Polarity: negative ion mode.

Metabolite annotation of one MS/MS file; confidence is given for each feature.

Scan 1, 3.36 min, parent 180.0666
59.0139 = 24 <C2H3O2->; 71.0139 = 24 <C3H3O2->; 89.0244 = 30 <C3H5O3- loss of C6H5N>; 101.0244 = 30 <C4H5O3- loss of C5H5N>; 134.0612 = 49 <C8H8NO- loss of CH2O2>; 136.0767 = 18 <C8H10NO- loss of CO2>; 180.0664 = 100 <precursor>
Assignment: The ion is C9H10NO3-. Estimated probability 0.94.

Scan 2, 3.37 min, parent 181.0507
44.9981 = 5 <CHO2->; 59.0139 = 78 <C2H3O2->; 71.0139 = 72 <C3H3O2->; 73.0294 = 21 <C3H5O2->; 83.0139 = 6 <C4H3O2- loss of C5H6O2>; 85.0295 = 20 <C4H5O2- loss of C5H4O2>; 89.0244 = 99 <C3H5O3- loss of C6H4O>; 97.0295 = 5 <C5H5O2- loss of C4H4O2>; 101.0244 = 100 <C4H5O3- loss of C5H4O>; 113.0245 = 12 <C5H5O3- loss of C4H4O>; 115.0398 = 5 <C5H7O3- loss of C4H2O>; 119.0351 = 25; 131.0349 = 10 <C5H7O4- loss of C4H2>; 135.0448 = 5 <C8H7O2- loss of CH2O2>; 135.0645 = 9; 149.0455 = 5; 163.0612 = 41; 181.0505 = 90 <precursor>
Assignment: The ion is C9H9O4-. Estimated probability 1.00.

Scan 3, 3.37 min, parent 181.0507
57.0346 = 4 <C3H5O->; 59.0138 = 78 <C2H3O2->; 71.0138 = 69 <C3H3O2->; 73.0295 = 20 <C3H5O2->; 83.0138 = 5 <C4H3O2- loss of C5H6O2>; 85.0294 = 19 <C4H5O2- loss of C5H4O2>; 87.0088 = 4 <C3H3O3- loss of C6H6O>; 89.0244 = 89 <C3H5O3- loss of C6H4O>; 97.0295 = 5 <C5H5O2- loss of C4H4O2>; 101.0244 = 100 <C4H5O3- loss of C5H4O>; 113.0244 = 12 <C5H5O3- loss of C4H4O>; 115.0402 = 5 <C5H7O3- loss of C4H2O>; 119.0349 = 22; 131.0351 = 9 <C5H7O4- loss of C4H2>; 149.0454 = 7; 163.0611 = 40
Assignment: The ion is C9H9O4-. Estimated probability 1.00.

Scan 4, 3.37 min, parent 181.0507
44.9982 = 7 <CHO2->; 55.0190 = 11 <C3H3O->; 57.0346 = 6 <C3H5O->; 59.0139 = 95 <C2H3O2->; 71.0139 = 100 <C3H3O2->; 73.0295 = 18 <C3H5O2->; 80.9652 = 5; 83.0138 = 10 <C4H3O2- loss of C5H6O2>; 85.0295 = 17 <C4H5O2- loss of C5H4O2>; 89.0245 = 50 <C3H5O3- loss of C6H4O>; 97.0297 = 5 <C5H5O2- loss of C4H4O2>; 101.0245 = 64 <C4H5O3- loss of C5H4O>; 113.0245 = 7 <C5H5O3- loss of C4H4O>; 119.0350 = 9; 163.0613 = 15; 181.0504 = 17 <precursor>
Assignment: The ion is C9H9O4-. Estimated probability 1.00.

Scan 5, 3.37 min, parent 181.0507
44.9982 = 8 <CHO2->; 55.0190 = 13 <C3H3O->; 57.0346 = 8 <C3H5O->; 59.0139 = 100 <C2H3O2->; 71.0139 = 99 <C3H3O2->; 73.0296 = 19 <C3H5O2->; 80.9652 = 5; 83.0139 = 8 <C4H3O2- loss of C5H6O2>; 85.0295 = 15 <C4H5O2- loss of C5H4O2>; 89.0245 = 52 <C3H5O3- loss of C6H4O>; 101.0245 = 63 <C4H5O3- loss of C5H4O>; 113.0247 = 7 <C5H5O3- loss of C4H4O>; 119.0350 = 8; 137.0605 = 6 <C8H9O2- loss of CO2>; 163.0614 = 13; 181.0509 = 8 <precursor>
Assignment: The ion is C9H9O4-. Estimated probability 1.00.

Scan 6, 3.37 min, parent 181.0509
44.9981 = 4 <CHO2->; 55.0191 = 4 <C3H3O->; 59.0139 = 74 <C2H3O2->; 71.0138 = 73 <C3H3O2->; 73.0294 = 18 <C3H5O2->; 83.0138 = 6 <C4H3O2- loss of C5H6O2>; 85.0294 = 19 <C4H5O2- loss of C5H4O2>; 89.0243 = 100 <C3H5O3- loss of C6H4O>; 97.0292 = 5 <C5H5O2- loss of C4H4O2>; 101.0244 = 100 <C4H5O3- loss of C5H4O>; 113.0241 = 10 <C5H5O3- loss of C4H4O>; 115.0401 = 5 <C5H7O3- loss of C4H2O>; 119.0350 = 20; 131.0347 = 8 <C5H7O4- loss of C4H2>; 149.0454 = 8; 163.0611 = 40
Assignment: The ion is C9H9O4-. Estimated probability 1.00.

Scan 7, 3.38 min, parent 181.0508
59.0139 = 66 <C2H3O2->; 71.0139 = 69 <C3H3O2->; 73.0295 = 16 <C3H5O2->; 83.0138 = 4 <C4H3O2- loss of C5H6O2>; 85.0296 = 16 <C4H5O2- loss of C5H4O2>; 89.0245 = 94 <C3H5O3- loss of C6H4O>; 97.0297 = 5 <C5H5O2- loss of C4H4O2>; 101.0245 = 100 <C4H5O3- loss of C5H4O>; 113.0246 = 10 <C5H5O3- loss of C4H4O>; 115.0402 = 5 <C5H7O3- loss of C4H2O>; 119.0351 = 22; 131.0352 = 9 <C5H7O4- loss of C4H2>; 149.0457 = 5; 163.0611 = 37; 179.0557 = 4
Assignment: The ion is C9H9O4-. Estimated probability 1.00.

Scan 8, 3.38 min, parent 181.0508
44.9982 = 6 <CHO2->; 59.0139 = 74 <C2H3O2->; 71.0139 = 69 <C3H3O2->; 73.0295 = 19 <C3H5O2->; 85.0296 = 20 <C4H5O2- loss of C5H4O2>; 89.0244 = 100 <C3H5O3- loss of C6H4O>; 97.0296 = 4 <C5H5O2- loss of C4H4O2>; 101.0244 = 100 <C4H5O3- loss of C5H4O>; 113.0245 = 11 <C5H5O3- loss of C4H4O>; 115.0401 = 6 <C5H7O3- loss of C4H2O>; 119.0350 = 22; 131.0349 = 9 <C5H7O4- loss of C4H2>; 149.0458 = 5; 163.0612 = 41
Assignment: The ion is C9H9O4-. Estimated probability 1.00.

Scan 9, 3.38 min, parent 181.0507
44.9982 = 4 <CHO2->; 59.0139 = 81 <C2H3O2->; 71.0139 = 76 <C3H3O2->; 73.0295 = 20 <C3H5O2->; 83.0138 = 6 <C4H3O2- loss of C5H6O2>; 85.0295 = 21 <C4H5O2- loss of C5H4O2>; 87.0087 = 5 <C3H3O3- loss of C6H6O>; 89.0244 = 93 <C3H5O3- loss of C6H4O>; 97.0299 = 6 <C5H5O2- loss of C4H4O2>; 101.0244 = 100 <C4H5O3- loss of C5H4O>; 113.0244 = 11 <C5H5O3- loss of C4H4O>; 115.0400 = 5 <C5H7O3- loss of C4H2O>; 119.0351 = 21; 131.0347 = 9 <C5H7O4- loss of C4H2>; 135.0644 = 12; 149.0457 = 7; 163.0611 = 39; 181.0506 = 62 <precursor>
Assignment: The ion is C9H9O4-. Estimated probability 1.00.

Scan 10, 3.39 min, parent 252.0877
146.0613 = 52 <C9H8NO->; 164.0719 = 35 <C9H10NO2- loss of C3H4O3>; 172.0769 = 13 <C11H10NO- loss of CH4O4>; 190.0875 = 88 <C11H12NO2- loss of CH2O3>; 202.0788 = 24; 208.0621 = 19 <C10H10NO4- loss of C2H4O>; 252.0880 = 100 <precursor>
Assignment: C12H14NO5-; most likely C12H15NO5 as [M-H]-. No structure assigned. Estimated probability 0.96.
Possible structures for C12H15NO5 [M-H]- (probability): CC(O)C(C(=O)O)N1C(=O)C2=C(CCCC2)C1=O 0.09; CC(O)C1C(=O)N2C(C(=O)O)=C3CCCOC3C12 0.08; CC(O)C1C(=O)N2C(C(=O)O)=C3C(O)CCC3C12 (in silico) 0.05; CC(O)C1C(=O)N2C(C(=O)O)=C3COCCC3C12 0.04; CC(O)C1C(=O)N2C(C(=O)O)=C3CCOCC3C12 0.04; other 0.70

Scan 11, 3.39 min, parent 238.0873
52.0193 = 6 <C3H2N->; 185.0607 = 22 <C12H9O2- loss of C3H3N>; 197.0607 = 20 <C13H9O2- loss of C2H3N>; 198.0684 = 8 <C13H10O2-•>; 202.0788 = 7; 238.0873 = 100 <precursor>
Assignment: The ion is C15H12NO2-. Estimated probability 1.00.

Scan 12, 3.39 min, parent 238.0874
185.0607 = 10 <C12H9O2- loss of C3H3N>; 197.0608 = 7 <C13H9O2- loss of C2H3N>; 198.0683 = 2 <C13H10O2-•>; 202.0788 = 3; 238.0875 = 100 <precursor>
Assignment: C15H12NO2-; most likely C15H13NO2 as [M-H]-. No structure assigned. Estimated probability 0.99.

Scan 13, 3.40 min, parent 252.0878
146.0613 = 100 <C9H8NO->; 164.0716 = 45 <C9H10NO2- loss of C3H4O3>; 190.0873 = 100 <C11H12NO2- loss of CH2O3>; 202.0788 = 63; 252.0878 = 34 <precursor>
Assignment: C12H14NO5-; most likely C12H15NO5 as [M-H]-. No structure assigned. Estimated probability 0.96.
Possible structures for C12H15NO5 [M-H]- (probability): CC(O)C(C(=O)O)N1C(=O)C2=C(CCCC2)C1=O 0.09; CC(O)C1C(=O)N2C(C(=O)O)=C3CCCOC3C12 0.08; CC(O)C1C(=O)N2C(C(=O)O)=C3C(O)CCC3C12 (in silico) 0.05; CC(O)C1C(=O)N2C(C(=O)O)=C3COCCC3C12 0.04; CC(O)C1C(=O)N2C(C(=O)O)=C3CCOCC3C12 0.04; other 0.70

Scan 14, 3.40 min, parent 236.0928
72.0216 = 34; 148.0767 = 26 <C9H10NO- loss of C3H4O3>; 174.0923 = 56 <C11H12NO- loss of CH2O3>; 192.1029 = 100 <C11H14NO2- loss of CO2>; 202.0788 = 15; 236.0934 = 75 <precursor>
Assignment: The ion is C12H14NO4-. Estimated probability 1.00.

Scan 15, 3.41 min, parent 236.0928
72.0217 = 35; 148.0768 = 25 <C9H10NO- loss of C3H4O3>; 174.0924 = 51 <C11H12NO- loss of CH2O3>; 192.1030 = 100 <C11H14NO2- loss of CO2>; 202.0788 = 15; 236.0930 = 79 <precursor>
Assignment: The ion is C12H14NO4-. Estimated probability 1.00.

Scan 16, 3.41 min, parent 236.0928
71.0138 = 9 <C3H3O2->; 72.0217 = 34; 148.0768 = 22 <C9H10NO- loss of C3H4O3>; 174.0924 = 50 <C11H12NO- loss of CH2O3>; 192.1030 = 100 <C11H14NO2- loss of CO2>; 202.0788 = 14; 236.0930 = 80 <precursor>
Assignment: The ion is C12H14NO4-. Estimated probability 1.00.

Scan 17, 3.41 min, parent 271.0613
109.0296 = 16 <C6H5O2->; 183.0814 = 4 <C13H11O- loss of C2O4>; 199.0768 = 3 <C13H11O2- loss of C2O3>; 202.0788 = 5; 209.0609 = 5 <C14H9O2- loss of CH2O3>; 227.0714 = 18 <C14H11O3- loss of CO2>; 271.0614 = 100 <precursor>
Assignment: The ion is C15H11O5-. Estimated probability 1.00.

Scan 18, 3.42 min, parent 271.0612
109.0297 = 12 <C6H5O2->; 159.0453 = 1 <C10H7O2->; 161.0240 = 1 <C9H5O3->; 183.0817 = 2 <C13H11O- loss of C2O4>; 199.0772 = 3 <C13H11O2- loss of C2O3>; 202.0788 = 11; 203.0824 = 2; 209.0605 = 4 <C14H9O2- loss of CH2O3>; 225.0565 = 1 <C14H9O3- loss of CH2O2>; 227.0715 = 15 <C14H11O3- loss of CO2>; 271.0614 = 100 <precursor>
Assignment: The ion is C15H11O5-. Estimated probability 1.00.

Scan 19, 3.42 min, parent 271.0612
109.0296 = 15 <C6H5O2->; 159.0452 = 1 <C10H7O2->; 161.0242 = 1 <C9H5O3->; 181.0658 = 1 <C13H9O- loss of C2H2O4>; 183.0816 = 4 <C13H11O- loss of C2O4>; 199.0765 = 3 <C13H11O2- loss of C2O3>; 202.0788 = 3; 209.0608 = 6 <C14H9O2- loss of CH2O3>; 225.0551 = 1 <C14H9O3- loss of CH2O2>; 227.0713 = 18 <C14H11O3- loss of CO2>; 271.0614 = 100 <precursor>
Assignment: The ion is C15H11O5-. Estimated probability 1.00.

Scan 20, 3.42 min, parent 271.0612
109.0296 = 15 <C6H5O2->; 202.0788 = 6; 209.0611 = 6 <C14H9O2- loss of CH2O3>; 227.0714 = 17 <C14H11O3- loss of CO2>; 271.0614 = 100 <precursor>
Assignment: The ion is C15H11O5-. Estimated probability 1.00.

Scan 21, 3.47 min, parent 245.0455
79.0189 = 3 <C5H3O->; 133.0657 = 2; 137.0244 = 18 <C7H5O3->; 145.0659 = 6 <C10H9O- loss of C3O4>; 157.0660 = 3 <C11H9O- loss of C2O4>; 161.0607 = 5 <C10H9O2- loss of C3O3>; 173.0607 = 27 <C11H9O2- loss of C2O3>; 175.0398 = 4 <C10H7O3- loss of C3H2O2>; 177.0556 = 3; 189.0557 = 9 <C11H9O3- loss of C2O2>; 201.0554 = 7 <C12H9O3- loss of CO2>; 202.0273 = 2; 202.0788 = 7; 216.0432 = 3; 217.0505 = 17 <C12H9O4- loss of CO>; 230.0219 = 4; 245.0455 = 100 <precursor>
Assignment: The ion is C13H9O5-. Estimated probability 1.00.

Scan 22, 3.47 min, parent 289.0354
173.0609 = 13 <C11H9O2->; 189.0561 = 6 <C11H9O3- loss of C3O4>; 202.0788 = 13; 217.0513 = 6 <C12H9O4- loss of C2O3>; 245.0459 = 100 <C13H9O5- loss of CO2>; 289.0358 = 38 <precursor>
Assignment: C14H9O7-; most likely C14H10O7 as [M-H]-. No structure assigned. Estimated probability 0.99.
Possible structures for C14H10O7 [M-H]- (probability): Citromycetin, Cc1cc(=O)c2c(o1)-c1c(cc(O)c(O)c1C(=O)O)OC2 0.10; other 0.90

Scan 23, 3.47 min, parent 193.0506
177.0195 = 3 <C9H5O4- loss of CH4>; 178.0272 = 15 <C9H6O4-•>; 193.0508 = 100 <precursor>
Assignment: C10H9O4-; most likely C10H10O4 as [M-H]-. No structure assigned. Estimated probability 0.99.

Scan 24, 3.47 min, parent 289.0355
145.0660 = 14; 173.0609 = 20 <C11H9O2->; 189.0556 = 11 <C11H9O3- loss of C3O4>; 202.0788 = 15; 245.0456 = 100 <C13H9O5- loss of CO2>; 289.0356 = 9 <precursor>
Assignment: C14H9O7-; most likely C14H10O7 as [M-H]-. No structure assigned. Estimated probability 0.99.
Possible structures for C14H10O7 [M-H]- (probability): Citromycetin, Cc1cc(=O)c2c(o1)-c1c(cc(O)c(O)c1C(=O)O)OC2 0.10; other 0.90

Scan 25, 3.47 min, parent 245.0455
79.0190 = 3 <C5H3O->; 123.0455 = 2; 137.0246 = 18 <C7H5O3->; 145.0661 = 6 <C10H9O- loss of C3O4>; 147.0453 = 2 <C9H7O2- loss of C4H2O3>; 157.0662 = 3 <C11H9O- loss of C2O4>; 161.0609 = 4 <C10H9O2- loss of C3O3>; 173.0610 = 26 <C11H9O2- loss of C2O3>; 174.0324 = 3 <C10H6O3-•>; 175.0402 = 4 <C10H7O3- loss of C3H2O2>; 177.0561 = 3; 189.0560 = 9 <C11H9O3- loss of C2O2>; 201.0557 = 8 <C12H9O3- loss of CO2>; 202.0788 = 6; 216.0428 = 3 <C12H8O4-•>; 217.0509 = 16 <C12H9O4- loss of CO>; 230.0226 = 4; 245.0459 = 100 <precursor>
Assignment: The ion is C13H9O5-. Estimated probability 1.00.

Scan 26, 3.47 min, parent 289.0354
245.0455 = 100 <C13H9O5- loss of CO2>; 246.0489 = 15; 289.0354 = 27 <precursor>
Assignment: C14H9O7-; most likely C14H10O7 as [M-H]-. No structure assigned. Estimated probability 0.92.
Possible structures for C14H10O7 [M-H]- (probability): Citromycetin, Cc1cc(=O)c2c(o1)-c1c(cc(O)c(O)c1C(=O)O)OC2 0.22; Anhydrofulvic acid, CC1=Cc2oc3cc(O)c(O)c(C(=O)O)c3c(=O)c2CO1 0.05; other 0.73

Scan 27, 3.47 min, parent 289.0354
145.0659 = 5; 173.0607 = 13 <C11H9O2->; 189.0556 = 7 <C11H9O3- loss of C3O4>; 202.0788 = 5; 217.0507 = 4 <C12H9O4- loss of C2O3>; 230.0216 = 4; 245.0456 = 100 <C13H9O5- loss of CO2>; 289.0353 = 35 <precursor>
Assignment: C14H9O7-; most likely C14H10O7 as [M-H]-. No structure assigned. Estimated probability 0.99.
Possible structures for C14H10O7 [M-H]- (probability): Citromycetin, Cc1cc(=O)c2c(o1)-c1c(cc(O)c(O)c1C(=O)O)OC2 0.10; other 0.90

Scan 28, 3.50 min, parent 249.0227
79.9573 = 10; 95.0138 = 2 <C5H3O2->; 108.0217 = 51 <C6H4O2-•>; 155.9886 = 6 <C6H4O3S-•>; 184.0529 = 3; 185.0604 = 2 <C12H9O2- loss of O2S>; 202.0788 = 8; 249.0226 = 100 <precursor>
Assignment: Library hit: Bisphenol S; C12H10O4S; [M-H]-; O=S(=O)(c1ccc(O)cc1)c1ccc(O)cc1.

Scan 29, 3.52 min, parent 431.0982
123.0451 = 4 <C7H7O2->; 124.0164 = 4 <C6H4O3-•>; 125.0244 = 7 <C6H5O3->; 139.0402 = 4 <C7H7O3->; 141.0193 = 9 <C6H5O4->; 153.0193 = 2 <C7H5O4->; 177.0556 = 2 <C10H9O3->; 191.0709 = 2 <C11H11O3->; 195.0661 = 3 <C10H11O4->; 202.0788 = 5; 219.0656 = 2 <C12H11O4->; 236.0687 = 3; 249.0764 = 2 <C13H13O5->; 263.0560 = 6 <C13H11O6->; 264.0637 = 2; 387.1082 = 40 <C20H19O8- loss of CO2>; 431.0981 = 100 <precursor>
Assignment: C21H19O10-; most likely C21H20O10 as [M-H]-. No structure assigned. Estimated probability 0.86.
